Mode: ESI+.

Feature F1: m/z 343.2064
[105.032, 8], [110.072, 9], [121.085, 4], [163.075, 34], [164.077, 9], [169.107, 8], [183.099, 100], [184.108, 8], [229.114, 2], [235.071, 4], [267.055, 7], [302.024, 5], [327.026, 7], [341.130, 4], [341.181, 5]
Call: Composition C16H32NaO6+; not identified further. Elutes at 1.5 min.
Annotated peaks: 183.099 C8H16NaO3+; 163.075 C10H11O2+; 121.085 C5H13O3+

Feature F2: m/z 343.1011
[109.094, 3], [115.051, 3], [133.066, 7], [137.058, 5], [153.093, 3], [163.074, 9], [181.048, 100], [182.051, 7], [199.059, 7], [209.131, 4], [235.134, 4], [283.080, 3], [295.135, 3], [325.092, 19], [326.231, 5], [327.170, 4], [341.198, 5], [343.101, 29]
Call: Composition C15H19O9+; not identified further. Elutes at 3.3 min.
Annotated peaks: 343.101 precursor; 325.092 C15H17O8+; 199.059 C9H11O5+; 181.048 C9H9O4+; 163.074 C10H11O2+; 133.066 C9H9O+

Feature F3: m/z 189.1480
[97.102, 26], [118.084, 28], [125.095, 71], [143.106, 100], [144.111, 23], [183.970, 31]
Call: Ion C10H21O3+, likely [M+H]+ of C10H20O3; structure open. Elutes at 4.0 min.
Annotated peaks: 143.106 C8H15O2+; 125.095 C8H13O+; 97.102 C7H13+

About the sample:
Species: Homo sapiens
Acquired on: maXis
Preparation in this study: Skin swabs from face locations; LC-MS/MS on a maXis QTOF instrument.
Time: day 1, 4 hours after first use
Material: facial skin swab
Treatment: Colgate facial cleanser
Data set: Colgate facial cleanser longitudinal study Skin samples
Tags: Facial cleanser, skin, temporal
Repository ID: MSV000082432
